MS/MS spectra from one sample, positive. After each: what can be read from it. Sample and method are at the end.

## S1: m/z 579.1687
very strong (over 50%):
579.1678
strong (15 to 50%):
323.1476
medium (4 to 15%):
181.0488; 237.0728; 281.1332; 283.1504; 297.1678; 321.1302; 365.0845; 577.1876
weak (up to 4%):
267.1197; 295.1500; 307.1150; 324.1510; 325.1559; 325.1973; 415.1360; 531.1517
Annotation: Ion C25H32NaO14+, likely [M+Na]+ of C25H32O14; structure open. Confidence 0.92. tR 210 s.
Chance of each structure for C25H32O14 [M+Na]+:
COc1cc(C(O)C(O)CO)ccc1OC1OC(COC(=O)c2cc(OC)c(O)c(OC)c2)C(O)C(O)C1O (in silico) 0.18
other 0.82
Assigned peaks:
181.0488 C9H9O4+
237.0728 C10H14NaO5+
267.1197 C12H20NaO5+
281.1332 C22H17+
283.1504 C13H24NaO5+
295.1500 C14H24NaO5+
307.1150 C14H20NaO6+
321.1302 C15H22NaO6+
323.1476 C17H23O6+
579.1678 precursor

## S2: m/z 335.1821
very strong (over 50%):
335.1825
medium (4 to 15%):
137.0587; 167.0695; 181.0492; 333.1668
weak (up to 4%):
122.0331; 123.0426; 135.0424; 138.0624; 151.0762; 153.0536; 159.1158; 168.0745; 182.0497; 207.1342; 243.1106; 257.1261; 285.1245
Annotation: Ion C17H28NaO5+, likely [M+Na]+ of C17H28O5; structure open. Confidence 0.91. tR 268 s.
Assigned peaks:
137.0587 C8H9O2+
153.0536 C8H9O3+
159.1158 C12H15+
167.0695 C9H11O3+
181.0492 C9H9O4+
207.1342 C11H20NaO2+
335.1825 precursor

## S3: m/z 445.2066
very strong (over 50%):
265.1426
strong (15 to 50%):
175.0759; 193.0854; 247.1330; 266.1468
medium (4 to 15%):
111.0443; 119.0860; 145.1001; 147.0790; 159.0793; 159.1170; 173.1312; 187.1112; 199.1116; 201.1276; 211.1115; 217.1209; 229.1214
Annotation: [M+H]+ of C21H32O10; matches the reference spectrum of CC(C=CC1(O)C2(C)COC1(C)CC(OC1OC(CO)C(O)C(O)C1O)C2)=CC(=O)O. No standard was run, so an isomer is possible. tR 209 s.
Assigned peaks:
111.0443 C6H7O2+
119.0860 C9H11+
145.1001 C11H13+
159.0793 C11H11O+
159.1170 C12H15+
173.1312 C13H17+
175.0759 C11H11O2+
187.1112 C13H15O+
193.0854 C11H13O3+
199.1116 C14H15O+
201.1276 C14H17O+
211.1115 C15H15O+
217.1209 C14H17O2+
229.1214 C15H17O2+
247.1330 C15H19O3+
265.1426 C15H21O4+

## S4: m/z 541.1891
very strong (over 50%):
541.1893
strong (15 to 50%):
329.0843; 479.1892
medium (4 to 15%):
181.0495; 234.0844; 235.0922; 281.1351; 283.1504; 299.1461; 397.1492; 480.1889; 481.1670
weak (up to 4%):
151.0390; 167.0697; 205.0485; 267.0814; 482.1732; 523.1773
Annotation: Ion C23H34NaO13+, likely [M+Na]+ of C23H34O13; structure open. Class: Saccharolipids. Confidence 0.95. tR 224 s.
Assigned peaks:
151.0390 C8H7O3+
167.0697 C9H11O3+
181.0495 C9H9O4+
205.0485 C11H9O4+
281.1351 C13H22NaO5+
283.1504 C13H24NaO5+
299.1461 C13H24NaO6+
329.0843 C12H18NaO9+
397.1492 C19H25O9+
479.1892 C22H32NaO10+
481.1670 C21H30NaO11+
523.1773 C23H32NaO12+
541.1893 precursor

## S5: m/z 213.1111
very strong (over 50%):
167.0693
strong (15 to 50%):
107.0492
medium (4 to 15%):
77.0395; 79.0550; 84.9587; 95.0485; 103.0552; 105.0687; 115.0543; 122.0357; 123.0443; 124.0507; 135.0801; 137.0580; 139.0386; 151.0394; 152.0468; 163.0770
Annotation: Ion C11H17O4+, likely [M+H]+ of C11H16O4; structure open. Class: Phenols. Confidence 0.99. tR 186 s.
Assigned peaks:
79.0550 C6H7+
95.0485 C6H7O+
105.0687 C8H9+
107.0492 C7H7O+
115.0543 C9H7+
123.0443 C7H7O2+
135.0801 C9H11O+
139.0386 C7H7O3+
151.0394 C8H7O3+
167.0693 C9H11O3+

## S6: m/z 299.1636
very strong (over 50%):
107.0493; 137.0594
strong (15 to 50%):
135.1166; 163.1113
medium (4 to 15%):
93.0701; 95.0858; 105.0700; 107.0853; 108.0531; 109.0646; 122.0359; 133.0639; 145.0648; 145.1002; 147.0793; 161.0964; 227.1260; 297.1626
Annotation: Composition C19H23O3+; not identified further. Confidence 1.00. tR 272 s.
Assigned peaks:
93.0701 C7H9+
95.0858 C7H11+
105.0700 C8H9+
107.0493 C7H7O+
107.0853 C8H11+
109.0646 C7H9O+
133.0639 C9H9O+
135.1166 C10H15+
137.0594 C8H9O2+
145.0648 C10H9O+
145.1002 C11H13+
147.0793 C10H11O+
161.0964 C11H13O+
163.1113 C11H15O+

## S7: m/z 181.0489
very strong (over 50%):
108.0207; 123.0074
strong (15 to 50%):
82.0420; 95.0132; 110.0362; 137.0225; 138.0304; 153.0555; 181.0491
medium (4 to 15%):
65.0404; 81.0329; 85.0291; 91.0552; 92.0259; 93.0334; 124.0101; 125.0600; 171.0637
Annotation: Composition C9H9O4+; not identified further. Class: Benzene and substituted derivatives. Possibly formed in the source. Confidence 1.00. tR 232 s.
Assigned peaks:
81.0329 C5H5O+
85.0291 C4H5O2+
93.0334 C6H5O+
95.0132 C5H3O2+
108.0207 C6H4O2+•
110.0362 C6H6O2+•
125.0600 C7H9O2+
137.0225 C7H5O3+
138.0304 C7H6O3+•
181.0491 precursor

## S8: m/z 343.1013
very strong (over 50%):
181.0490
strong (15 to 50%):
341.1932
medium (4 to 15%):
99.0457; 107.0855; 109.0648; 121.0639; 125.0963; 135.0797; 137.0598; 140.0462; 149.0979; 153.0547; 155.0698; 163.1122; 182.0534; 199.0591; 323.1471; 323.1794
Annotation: Composition C15H19O9+; not identified further. Confidence 0.98. tR 225 s.
Assigned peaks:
107.0855 C8H11+
109.0648 C7H9O+
121.0639 C8H9O+
125.0963 C8H13O+
135.0797 C9H11O+
137.0598 C8H9O2+
153.0547 C8H9O3+
155.0698 C8H11O3+
163.1122 C11H15O+
181.0490 C9H9O4+
199.0591 C9H11O5+

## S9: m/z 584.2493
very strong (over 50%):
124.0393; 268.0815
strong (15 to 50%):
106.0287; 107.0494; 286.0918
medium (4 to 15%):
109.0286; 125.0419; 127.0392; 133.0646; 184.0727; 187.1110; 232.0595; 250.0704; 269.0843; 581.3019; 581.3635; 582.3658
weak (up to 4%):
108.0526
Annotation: Ion C31H38NO10+, likely [M+H]+ of C31H37NO10; structure open. Confidence 0.96. tR 270 s.
Chance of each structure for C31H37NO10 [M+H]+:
O=C(OCC1OC(OC(CCc2ccc(O)cc2)CC(O)CCc2ccc(O)cc2)C(O)C(O)C1O)c1cccnc1 (in silico) 0.20
other 0.80
Assigned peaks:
106.0287 C6H4NO+
107.0494 C7H7O+
109.0286 C6H5O2+
124.0393 C6H6NO2+
127.0392 C6H7O3+
133.0646 C9H9O+
187.1110 C13H15O+
232.0595 C12H10NO4+
250.0704 C12H12NO5+
268.0815 C12H14NO6+
286.0918 C12H16NO7+

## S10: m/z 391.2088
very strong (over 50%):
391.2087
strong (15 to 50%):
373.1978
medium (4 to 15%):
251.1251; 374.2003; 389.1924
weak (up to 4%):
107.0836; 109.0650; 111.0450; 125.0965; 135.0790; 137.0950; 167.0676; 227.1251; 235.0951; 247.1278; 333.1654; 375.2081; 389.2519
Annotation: Composition C20H32NaO6+; not identified further. Confidence 0.91. tR 283 s.
Chance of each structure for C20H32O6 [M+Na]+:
COC(=O)C(C)C1CCC(C)(C=CC(=O)C(C)(C)CCCC(C)=O)OO1 0.05
CC(CCCC1(C)OCC2(CC(=O)O)CCC1O2)C(=O)C=CC(C)(C)O 0.05
Picronolide, CCC1OC(=O)C(C)C(=O)C(C)C(O)C(C)CC(C)C(=O)C=CC1(C)O 0.05
Platenolide A, CCC1CC(C)C(=O)C=CC=CCC(C)OC(=O)CC(O)C(OC)C1O 0.04
other 0.81
Assigned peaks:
109.0650 C7H9O+
125.0965 C8H13O+
137.0950 C9H13O+
167.0676 C7H12NaO3+
227.1251 C10H20NaO4+
235.0951 C13H15O4+
251.1251 C12H20NaO4+
333.1654 C17H26NaO5+
373.1978 C20H30NaO5+
391.2087 precursor

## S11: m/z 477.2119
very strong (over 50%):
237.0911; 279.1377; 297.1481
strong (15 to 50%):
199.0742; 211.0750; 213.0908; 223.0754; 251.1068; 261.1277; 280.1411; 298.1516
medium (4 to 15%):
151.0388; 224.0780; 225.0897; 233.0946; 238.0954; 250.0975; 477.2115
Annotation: Ion C25H33O9+, likely [M+H]+ of C25H32O9; structure open. Confidence 0.99. tR 261 s.
Assigned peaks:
151.0388 C8H7O3+
199.0742 C13H11O2+
211.0750 C14H11O2+
213.0908 C14H13O2+
223.0754 C15H11O2+
225.0897 C15H13O2+
233.0946 C17H13O+
237.0911 C16H13O2+
251.1068 C17H15O2+
261.1277 C19H17O+
279.1377 C19H19O2+
297.1481 C19H21O3+
477.2115 precursor

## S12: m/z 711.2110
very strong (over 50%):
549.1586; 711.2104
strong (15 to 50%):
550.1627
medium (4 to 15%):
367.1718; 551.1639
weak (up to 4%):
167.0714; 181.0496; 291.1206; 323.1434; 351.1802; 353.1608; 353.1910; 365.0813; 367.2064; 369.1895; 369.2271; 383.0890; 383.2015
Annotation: Ion C30H40NaO18+, likely [M+Na]+ of C30H40O18; structure open. Confidence 0.93. tR 226 s.
Chance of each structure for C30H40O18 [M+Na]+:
COc1cc(OC2OC(COC(=O)c3cc(OC)c(OC4OC(CO)C(O)C(O)C4O)c(OC)c3)C(O)C(O)C2O)cc(OC)c1OC (in silico) 0.13
COc1cc(C(=O)OCC2OC(Oc3c(OC)cc(CO)cc3OC)C(O)C(O)C2O)cc(OC)c1OC1OC(CO)C(O)C(O)C1O (in silico) 0.10
other 0.77
Assigned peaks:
351.1802 C19H27O6+
367.1718 C17H28NaO7+
711.2104 precursor

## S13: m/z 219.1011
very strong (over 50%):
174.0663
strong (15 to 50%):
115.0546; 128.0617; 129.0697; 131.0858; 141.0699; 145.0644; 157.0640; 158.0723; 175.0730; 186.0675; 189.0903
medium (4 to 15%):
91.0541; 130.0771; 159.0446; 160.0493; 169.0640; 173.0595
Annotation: Composition C13H15O3+; not identified further. Confidence 1.00. tR 239 s.
Assigned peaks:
91.0541 C7H7+
115.0546 C9H7+
128.0617 C10H8+•
129.0697 C10H9+
130.0771 C10H10+•
131.0858 C10H11+
141.0699 C11H9+
145.0644 C10H9O+
157.0640 C11H9O+
158.0723 C11H10O+•
159.0446 C10H7O2+
169.0640 C12H9O+
173.0595 C11H9O2+
174.0663 C11H10O2+•
186.0675 C12H10O2+•
189.0903 C12H13O2+

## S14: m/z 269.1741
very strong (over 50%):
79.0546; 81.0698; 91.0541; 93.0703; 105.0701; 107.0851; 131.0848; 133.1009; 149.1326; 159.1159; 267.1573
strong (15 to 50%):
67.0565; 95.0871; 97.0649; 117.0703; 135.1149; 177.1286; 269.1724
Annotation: Composition C15H25O4+; not identified further. Confidence 1.00. tR 303 s.
Assigned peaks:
79.0546 C6H7+
81.0698 C6H9+
91.0541 C7H7+
93.0703 C7H9+
97.0649 C6H9O+
105.0701 C8H9+
107.0851 C8H11+
117.0703 C9H9+
131.0848 C10H11+
133.1009 C10H13+
149.1326 C11H17+
159.1159 C12H15+
269.1724 precursor

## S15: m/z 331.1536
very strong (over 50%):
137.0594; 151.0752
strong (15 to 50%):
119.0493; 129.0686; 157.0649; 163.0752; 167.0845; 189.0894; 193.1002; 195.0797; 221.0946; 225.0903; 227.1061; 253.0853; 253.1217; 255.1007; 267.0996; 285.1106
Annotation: Composition C19H23O5+; not identified further. Confidence 1.00. tR 231 s.
Assigned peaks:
119.0493 C8H7O+
129.0686 C10H9+
137.0594 C8H9O2+
151.0752 C9H11O2+
157.0649 C11H9O+
163.0752 C10H11O2+
167.0845 C13H11+
193.1002 C15H13+
195.0797 C14H11O+
225.0903 C15H13O2+
227.1061 C15H15O2+
253.0853 C16H13O3+
253.1217 C17H17O2+
255.1007 C16H15O3+
285.1106 C17H17O4+

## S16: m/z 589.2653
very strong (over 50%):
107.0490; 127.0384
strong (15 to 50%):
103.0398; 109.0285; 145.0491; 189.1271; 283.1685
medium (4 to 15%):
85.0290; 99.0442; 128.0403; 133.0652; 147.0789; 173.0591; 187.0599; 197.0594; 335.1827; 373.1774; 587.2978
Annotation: Composition C31H41O11+; not identified further. Confidence 0.92. tR 295 s.
Assigned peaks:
85.0290 C4H5O2+
99.0442 C5H7O2+
103.0398 C4H7O3+
107.0490 C7H7O+
109.0285 C6H5O2+
127.0384 C6H7O3+
133.0652 C9H9O+
145.0491 C6H9O4+
173.0591 C11H9O2+
187.0599 C8H11O5+
189.1271 C13H17O+
197.0594 C13H9O2+
283.1685 C19H23O2+

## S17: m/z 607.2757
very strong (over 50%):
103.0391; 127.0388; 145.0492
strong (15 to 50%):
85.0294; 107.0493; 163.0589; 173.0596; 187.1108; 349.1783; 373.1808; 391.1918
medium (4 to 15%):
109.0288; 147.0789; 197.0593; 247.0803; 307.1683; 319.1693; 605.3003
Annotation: Ion C31H43O12+, likely [M+H]+ of C31H42O12; structure open. Confidence 0.90. tR 296 s.
Chance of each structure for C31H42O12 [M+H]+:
CC(O)(CC(=O)O)CC(=O)OCC1OC(OC(CCCCc2ccc(O)cc2)CCc2ccc(O)cc2)C(O)C(O)C1O (in silico) 0.13
other 0.87
Assigned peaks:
103.0391 C4H7O3+
107.0493 C7H7O+
109.0288 C6H5O2+
127.0388 C6H7O3+
145.0492 C6H9O4+
163.0589 C6H11O5+
173.0596 C11H9O2+
187.1108 C13H15O+
197.0593 C13H9O2+
247.0803 C10H15O7+
307.1683 C21H23O2+
319.1693 C22H23O2+
349.1783 C23H25O3+

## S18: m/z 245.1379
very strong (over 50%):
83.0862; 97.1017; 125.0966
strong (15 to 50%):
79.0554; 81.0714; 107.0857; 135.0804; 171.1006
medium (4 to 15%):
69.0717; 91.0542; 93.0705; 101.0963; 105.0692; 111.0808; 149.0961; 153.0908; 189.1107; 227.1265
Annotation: Composition C12H21O5+; not identified further. Confidence 0.99. tR 241 s.
Assigned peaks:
83.0862 C6H11+
91.0542 C7H7+
93.0705 C7H9+
97.1017 C7H13+
101.0963 C6H13O+
105.0692 C8H9+
107.0857 C8H11+
111.0808 C7H11O+
125.0966 C8H13O+
135.0804 C9H11O+
149.0961 C10H13O+
153.0908 C9H13O2+
171.1006 C9H15O3+
227.1265 C12H19O4+

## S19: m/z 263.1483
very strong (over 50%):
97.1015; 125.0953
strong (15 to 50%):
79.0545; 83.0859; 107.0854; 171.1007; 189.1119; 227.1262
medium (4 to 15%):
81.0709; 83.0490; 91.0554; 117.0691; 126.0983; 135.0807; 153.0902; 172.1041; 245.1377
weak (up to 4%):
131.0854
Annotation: C12H22O6, [M+H]+: MG 9:1;O2 or an isomer (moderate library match). tR 241 s.
Assigned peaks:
79.0545 C6H7+
83.0490 C5H7O+
83.0859 C6H11+
97.1015 C7H13+
107.0854 C8H11+
117.0691 C9H9+
125.0953 C8H13O+
135.0807 C9H11O+
153.0902 C9H13O2+
171.1007 C9H15O3+
189.1119 C9H17O4+
245.1377 C12H21O5+

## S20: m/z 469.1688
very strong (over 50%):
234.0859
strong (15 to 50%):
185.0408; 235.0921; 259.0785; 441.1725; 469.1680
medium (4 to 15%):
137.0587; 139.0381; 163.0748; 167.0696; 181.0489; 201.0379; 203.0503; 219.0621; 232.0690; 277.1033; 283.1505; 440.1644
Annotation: Ion C20H30NaO11+, likely [M+Na]+ of C20H30O11; structure open. Confidence 0.91. tR 204 s.
Chance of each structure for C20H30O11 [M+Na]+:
COc1cc(C=CCO)cc(OC)c1OC(CO)COC1OC(CO)C(O)C(O)C1O 0.41
other 0.59
Assigned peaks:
137.0587 C8H9O2+
139.0381 C7H7O3+
163.0748 C10H11O2+
167.0696 C9H11O3+
181.0489 C9H9O4+
185.0408 C6H10NaO5+
219.0621 C10H12NaO4+
234.0859 C11H15NaO4+•
259.0785 C9H16NaO7+
277.1033 C13H18NaO5+
283.1505 C13H24NaO5+
440.1644 C19H29NaO10+•
441.1725 C19H30NaO10+
469.1680 precursor

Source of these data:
Sample origin: Homo sapiens
Acquired on: maXis
Preparation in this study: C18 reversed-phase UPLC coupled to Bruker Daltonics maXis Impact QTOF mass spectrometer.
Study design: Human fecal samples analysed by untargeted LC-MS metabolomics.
Material: feces
Method: C18 reversed-phase UPLC, Bruker maXis Impact QTOF
Data set: ONR - Human- QTOF
Tags: human, fecal
